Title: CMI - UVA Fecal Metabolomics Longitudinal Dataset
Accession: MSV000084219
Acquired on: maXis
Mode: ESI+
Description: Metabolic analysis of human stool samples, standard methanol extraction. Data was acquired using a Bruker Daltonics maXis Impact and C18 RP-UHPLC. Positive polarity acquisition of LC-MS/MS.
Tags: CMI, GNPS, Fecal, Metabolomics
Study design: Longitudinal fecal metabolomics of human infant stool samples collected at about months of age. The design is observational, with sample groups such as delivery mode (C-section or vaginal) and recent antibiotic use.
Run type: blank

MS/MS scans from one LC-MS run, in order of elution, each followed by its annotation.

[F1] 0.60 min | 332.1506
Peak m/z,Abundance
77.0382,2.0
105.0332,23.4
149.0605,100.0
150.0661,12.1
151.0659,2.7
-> Best structure, with high confidence: Diethylene glycol dibenzoate, O=C(OCCOCCOC(=O)c1ccccc1)c1ccccc1 (C18H18O5, [M+NH4]+). Confidence 0.97.
Peak assignments: m/z 149.0605 C9H9O2+; m/z 105.0332 C7H5O+ benzoyl
Candidates for C18H18O5 [M+NH4]+, with the chance of each: Diethylene glycol dibenzoate, O=C(OCCOCCOC(=O)c1ccccc1)c1ccccc1 97%; something else 3%

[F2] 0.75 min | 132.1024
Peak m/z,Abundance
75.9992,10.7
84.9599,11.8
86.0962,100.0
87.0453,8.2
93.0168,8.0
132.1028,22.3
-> Ion C6H14NO2+, likely [M+H]+ of C6H13NO2; structure open. Confidence 0.91.
Peak assignments: m/z 132.1028 C6H14NO2+ precursor; m/z 86.0962 C5H12N+ (loss of CH2O2)

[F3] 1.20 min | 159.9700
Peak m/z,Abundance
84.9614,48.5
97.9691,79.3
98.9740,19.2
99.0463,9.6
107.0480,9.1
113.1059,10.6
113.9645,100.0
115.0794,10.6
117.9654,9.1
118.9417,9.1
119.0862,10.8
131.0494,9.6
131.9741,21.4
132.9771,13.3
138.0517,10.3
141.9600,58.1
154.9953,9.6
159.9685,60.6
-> Ion formula C4H2NO4S+; adduct and structure open. Confidence 0.91.
Peak assignments: m/z 159.9685 C4H2NO4S+ precursor; m/z 141.9600 C4NO3S+ (loss of H2O); m/z 131.9741 C3H2NO3S+ (loss of CO); m/z 113.9645 C3NO2S+ (loss of CH2O2); m/z 97.9691 C3NOS+ (loss of CH2O3)

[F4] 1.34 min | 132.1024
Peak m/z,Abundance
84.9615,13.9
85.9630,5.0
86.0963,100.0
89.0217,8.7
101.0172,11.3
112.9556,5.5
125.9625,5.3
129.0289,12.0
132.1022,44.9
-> Ion C6H14NO2+, likely [M+H]+ of C6H13NO2; structure open. Likely class: Carboxylic acids and derivatives. Confidence 0.98.
Peak assignments: m/z 132.1022 C6H14NO2+ precursor; m/z 86.0963 C5H12N+ (loss of CH2O2)
Candidates for C6H13NO2 [M+H]+, with the chance of each: Isoleucine, CCC(C)C(N)C(=O)O 15%; Leucine, CC(C)CC(N)C(=O)O 6%; something else 79%

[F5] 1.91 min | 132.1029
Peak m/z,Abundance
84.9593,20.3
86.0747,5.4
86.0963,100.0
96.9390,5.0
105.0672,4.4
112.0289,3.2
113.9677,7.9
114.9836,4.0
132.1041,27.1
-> Ion C6H14NO2+, likely [M+H]+ of C6H13NO2; structure open. Confidence 0.98.
Peak assignments: m/z 86.0963 C5H12N+ (loss of CH2O2)
Candidates for C6H13NO2 [M+H]+, with the chance of each: Leucine, CC(C)CC(N)C(=O)O 49%; Isoleucine, CCC(C)C(N)C(=O)O 7%; something else 44%

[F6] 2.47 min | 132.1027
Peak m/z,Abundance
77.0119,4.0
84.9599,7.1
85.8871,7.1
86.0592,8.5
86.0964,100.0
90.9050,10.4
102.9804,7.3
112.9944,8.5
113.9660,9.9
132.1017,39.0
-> Ion C6H14NO2+, likely [M+H]+ of C6H13NO2; structure open. Confidence 0.96.
Peak assignments: m/z 132.1017 C6H14NO2+ precursor; m/z 86.0964 C5H12N+ (loss of CH2O2); m/z 86.0592 C4H8NO+ (loss of C2H6O)
Candidates for C6H13NO2 [M+H]+, with the chance of each: Leucine, CC(C)CC(N)C(=O)O 29%; Isoleucine, CCC(C)C(N)C(=O)O 6%; something else 65%

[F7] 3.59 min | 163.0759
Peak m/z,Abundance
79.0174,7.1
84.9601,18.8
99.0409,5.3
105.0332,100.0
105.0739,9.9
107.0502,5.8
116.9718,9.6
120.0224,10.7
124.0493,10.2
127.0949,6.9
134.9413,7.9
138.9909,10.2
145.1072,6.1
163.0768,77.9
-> Ion formula C10H11O2+; adduct and structure open. Possibly formed in the source. Confidence 0.91.
Peak assignments: m/z 163.0768 C10H11O2+ precursor; m/z 107.0502 C7H7O+ (loss of C3H4O); m/z 105.0332 C7H5O+ (loss of C3H6O); m/z 79.0174 C5H3O+ (loss of C5H8O)

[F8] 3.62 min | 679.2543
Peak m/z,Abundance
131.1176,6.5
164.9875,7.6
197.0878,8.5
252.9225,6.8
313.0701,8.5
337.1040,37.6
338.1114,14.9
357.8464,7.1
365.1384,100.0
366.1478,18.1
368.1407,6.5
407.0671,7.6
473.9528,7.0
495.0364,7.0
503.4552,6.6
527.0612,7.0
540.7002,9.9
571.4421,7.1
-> Not annotated.

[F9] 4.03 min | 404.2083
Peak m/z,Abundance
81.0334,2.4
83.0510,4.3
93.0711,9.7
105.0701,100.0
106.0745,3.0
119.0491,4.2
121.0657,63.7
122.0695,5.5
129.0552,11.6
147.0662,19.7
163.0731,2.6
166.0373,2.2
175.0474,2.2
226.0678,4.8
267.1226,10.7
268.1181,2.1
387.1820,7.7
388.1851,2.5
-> Ion C22H30NO6+, likely [M+NH4]+ of C22H26O6; structure open. Confidence 0.94.
Peak assignments: m/z 387.1820 C22H27O6+ (loss of NH3); m/z 267.1226 C14H19O5+; m/z 147.0662 C6H11O4+; m/z 129.0552 C6H9O3+; m/z 121.0657 C8H9O+; m/z 119.0491 C8H7O+; m/z 105.0701 C8H9+
Candidates for C22H26O6 [M+NH4]+, with the chance of each: Cc1ccc(C2OC3COC(c4ccc(C)cc4)OC3C(C(O)CO)O2)cc1 47%; Cc1ccc(C2OCC(C(O)C(O)C3COC(c4ccc(C)cc4)O3)O2)cc1 9%; Cc1ccccc1C1OC2COC(c3ccccc3C)OC2C(C(O)CO)O1 4%; Cc1ccc(C2OCC(C3OC(c4ccc(C)cc4)OC3C(O)CO)O2)cc1 3%; something else 37%

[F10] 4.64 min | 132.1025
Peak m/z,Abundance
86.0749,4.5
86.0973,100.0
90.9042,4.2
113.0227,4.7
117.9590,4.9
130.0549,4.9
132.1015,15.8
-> Ion C6H14NO2+, likely [M+H]+ of C6H13NO2; structure open. Confidence 0.98.
Peak assignments: m/z 132.1015 C6H14NO2+ precursor; m/z 86.0973 C5H12N+ (loss of CH2O2)
Candidates for C6H13NO2 [M+H]+, with the chance of each: Isoleucine, CCC(C)C(N)C(=O)O 15%; Leucine, CC(C)CC(N)C(=O)O 5%; something else 80%

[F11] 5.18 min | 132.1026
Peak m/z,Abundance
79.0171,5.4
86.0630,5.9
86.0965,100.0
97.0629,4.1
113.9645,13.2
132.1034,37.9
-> Ion C6H14NO2+, likely [M+H]+ of C6H13NO2; structure open. Confidence 0.95.
Peak assignments: m/z 132.1034 C6H14NO2+ precursor; m/z 86.0965 C5H12N+ (loss of CH2O2)

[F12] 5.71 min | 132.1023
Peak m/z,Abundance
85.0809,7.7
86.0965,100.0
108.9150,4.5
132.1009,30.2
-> Ion C6H14NO2+, likely [M+H]+ of C6H13NO2; structure open. Confidence 0.94.
Peak assignments: m/z 132.1009 C6H14NO2+ precursor; m/z 86.0965 C5H12N+ (loss of CH2O2)
Candidates for C6H13NO2 [M+H]+, with the chance of each: Isoleucine, CCC(C)C(N)C(=O)O 26%; Leucine, CC(C)CC(N)C(=O)O 5%; something else 69%

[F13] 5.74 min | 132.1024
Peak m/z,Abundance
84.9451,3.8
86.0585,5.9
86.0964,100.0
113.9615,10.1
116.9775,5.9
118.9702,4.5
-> Ion C6H14NO2+, likely [M+H]+ of C6H13NO2; structure open. Confidence 0.98.
Peak assignments: m/z 86.0964 C5H12N+ (loss of CH2O2)
Candidates for C6H13NO2 [M+H]+, with the chance of each: Leucine, CC(C)CC(N)C(=O)O 30%; Isoleucine, CCC(C)C(N)C(=O)O 6%; something else 64%

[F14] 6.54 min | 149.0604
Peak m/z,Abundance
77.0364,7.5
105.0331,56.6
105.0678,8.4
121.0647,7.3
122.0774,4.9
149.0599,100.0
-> Ion C9H9O2+, likely [M+H]+ of C9H8O2; structure open. Confidence 0.97.
Peak assignments: m/z 149.0599 C9H9O2+ precursor; m/z 121.0647 C8H9O+ (loss of CO); m/z 105.0331 C7H5O+ (loss of C2H4O)
Candidates for C9H8O2 [M+H]+, with the chance of each: Cinnamic acid, O=C(O)C=Cc1ccccc1 32%; Sistopyrone, C=C=CCc1ccoc(=O)c1 6%; something else 62%

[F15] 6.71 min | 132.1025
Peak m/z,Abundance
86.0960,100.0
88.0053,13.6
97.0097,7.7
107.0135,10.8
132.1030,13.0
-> Ion C6H14NO2+, likely [M+H]+ of C6H13NO2; structure open. Confidence 0.93.
Peak assignments: m/z 132.1030 C6H14NO2+ precursor; m/z 86.0960 C5H12N+ (loss of CH2O2)
Candidates for C6H13NO2 [M+H]+, with the chance of each: Leucine, CC(C)CC(N)C(=O)O 26%; something else 74%

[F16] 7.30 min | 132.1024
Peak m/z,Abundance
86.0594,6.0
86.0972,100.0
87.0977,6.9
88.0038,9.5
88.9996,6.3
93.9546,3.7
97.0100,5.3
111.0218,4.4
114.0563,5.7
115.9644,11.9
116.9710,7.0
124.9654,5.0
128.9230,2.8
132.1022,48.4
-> Ion C6H14NO2+, likely [M+H]+ of C6H13NO2; structure open. Likely class: Carboxylic acids and derivatives. Confidence 0.96.
Peak assignments: m/z 132.1022 C6H14NO2+ precursor; m/z 86.0972 C5H12N+ (loss of CH2O2); m/z 86.0594 C4H8NO+ (loss of C2H6O)
Candidates for C6H13NO2 [M+H]+, with the chance of each: Leucine, CC(C)CC(N)C(=O)O 13%; Isoleucine, CCC(C)C(N)C(=O)O 6%; Norleucine, CCCCC(N)C(=O)O 4%; something else 77%

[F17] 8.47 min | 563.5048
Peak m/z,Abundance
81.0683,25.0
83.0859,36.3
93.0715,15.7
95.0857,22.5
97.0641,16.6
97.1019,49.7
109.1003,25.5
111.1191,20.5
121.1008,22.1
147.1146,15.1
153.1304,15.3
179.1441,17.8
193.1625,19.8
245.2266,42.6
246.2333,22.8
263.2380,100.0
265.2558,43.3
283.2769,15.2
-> Ion formula C36H67O4+; adduct and structure open. Likely class: Fatty Acyls. Confidence 1.00.
Peak assignments: m/z 263.2380 C18H31O+; m/z 246.2333 C18H30+•; m/z 245.2266 C18H29+; m/z 179.1441 C12H19O+; m/z 121.1008 C9H13+; m/z 109.1003 C8H13+; m/z 97.1019 C7H13+; m/z 97.0641 C6H9O+; m/z 95.0857 C7H11+; m/z 83.0859 C6H11+

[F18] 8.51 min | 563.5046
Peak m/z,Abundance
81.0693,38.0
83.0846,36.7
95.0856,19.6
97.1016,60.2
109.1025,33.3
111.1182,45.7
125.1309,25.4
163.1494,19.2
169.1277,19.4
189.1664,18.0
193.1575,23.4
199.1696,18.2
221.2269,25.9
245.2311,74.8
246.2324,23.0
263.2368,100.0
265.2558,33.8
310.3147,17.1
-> Ion formula C36H67O4+; adduct and structure open. Confidence 1.00.
Peak assignments: m/z 263.2368 C18H31O+; m/z 221.2269 C16H29+; m/z 199.1696 C12H23O2+; m/z 193.1575 C13H21O+; m/z 97.1016 C7H13+; m/z 95.0856 C7H11+; m/z 83.0846 C6H11+; m/z 81.0693 C6H9+

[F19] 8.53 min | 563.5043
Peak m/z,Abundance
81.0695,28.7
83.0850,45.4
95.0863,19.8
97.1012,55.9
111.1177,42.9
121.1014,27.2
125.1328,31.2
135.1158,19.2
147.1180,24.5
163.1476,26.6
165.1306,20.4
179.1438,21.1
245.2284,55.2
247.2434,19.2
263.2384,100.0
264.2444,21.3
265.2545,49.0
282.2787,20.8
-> Ion formula C36H67O4+; adduct and structure open. Confidence 1.00.
Peak assignments: m/z 263.2384 C18H31O+; m/z 247.2434 C18H31+; m/z 179.1438 C12H19O+; m/z 163.1476 C12H19+; m/z 135.1158 C10H15+; m/z 125.1328 C9H17+; m/z 121.1014 C9H13+; m/z 111.1177 C8H15+; m/z 97.1012 C7H13+; m/z 95.0863 C7H11+; m/z 83.0850 C6H11+; m/z 81.0695 C6H9+

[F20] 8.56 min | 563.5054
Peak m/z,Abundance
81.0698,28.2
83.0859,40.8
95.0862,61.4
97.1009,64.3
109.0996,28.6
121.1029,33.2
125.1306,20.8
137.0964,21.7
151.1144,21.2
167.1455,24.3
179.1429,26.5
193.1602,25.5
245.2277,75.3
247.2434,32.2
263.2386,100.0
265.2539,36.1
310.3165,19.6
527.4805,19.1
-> Ion formula C36H67O4+; adduct and structure open. Confidence 1.00.
Peak assignments: m/z 527.4805 C36H63O2+ (loss of 2 H2O); m/z 265.2539 C18H33O+; m/z 263.2386 C18H31O+; m/z 247.2434 C18H31+; m/z 245.2277 C18H29+; m/z 179.1429 C12H19O+; m/z 137.0964 C9H13O+; m/z 97.1009 C7H13+; m/z 95.0862 C7H11+; m/z 83.0859 C6H11+; m/z 81.0698 C6H9+

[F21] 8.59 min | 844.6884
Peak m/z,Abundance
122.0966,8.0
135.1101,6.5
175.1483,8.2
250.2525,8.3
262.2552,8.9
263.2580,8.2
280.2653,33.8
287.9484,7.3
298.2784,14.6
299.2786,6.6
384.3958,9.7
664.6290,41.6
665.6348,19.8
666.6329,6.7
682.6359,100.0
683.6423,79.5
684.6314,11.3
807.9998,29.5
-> Ion C48H94NO10+, likely [M+H]+ of C48H93NO10; structure open. Likely class: Sphingolipids. Confidence 0.91.
Peak assignments: m/z 684.6314 C45H82NO3+; m/z 682.6359 C42H84NO5+; m/z 280.2653 C18H34NO+; m/z 250.2525 C17H32N+; m/z 175.1483 C13H19+; m/z 122.0966 C8H12N+

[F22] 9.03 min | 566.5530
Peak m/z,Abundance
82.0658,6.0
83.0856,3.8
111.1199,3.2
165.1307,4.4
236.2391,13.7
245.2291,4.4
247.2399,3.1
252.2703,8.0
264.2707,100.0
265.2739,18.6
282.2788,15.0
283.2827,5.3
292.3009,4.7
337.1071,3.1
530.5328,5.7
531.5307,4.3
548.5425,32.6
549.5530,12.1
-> Cer 18:1;O2/18:0, C36H71NO3, [M+H]+; ceramide by its class-specific fragments.
Peak assignments: m/z 548.5425 C36H70NO2+ (loss of H2O); m/z 530.5328 C36H68NO+ (loss of 2 H2O); m/z 292.3009 C20H38N+; m/z 282.2788 C18H36NO+; m/z 82.0658 C5H8N+

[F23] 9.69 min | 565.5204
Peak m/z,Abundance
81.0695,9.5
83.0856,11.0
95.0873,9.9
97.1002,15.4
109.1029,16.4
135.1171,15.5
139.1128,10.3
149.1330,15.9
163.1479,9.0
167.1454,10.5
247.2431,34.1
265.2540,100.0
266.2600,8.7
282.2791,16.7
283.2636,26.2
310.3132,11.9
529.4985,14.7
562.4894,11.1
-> Ion formula C36H69O4+; adduct and structure open. Confidence 1.00.
Peak assignments: m/z 529.4985 C36H65O2+ (loss of 2 H2O); m/z 283.2636 C18H35O2+; m/z 265.2540 C18H33O+; m/z 247.2431 C18H31+; m/z 163.1479 C12H19+; m/z 149.1330 C11H17+; m/z 135.1171 C10H15+; m/z 97.1002 C7H13+; m/z 83.0856 C6H11+; m/z 81.0695 C6H9+
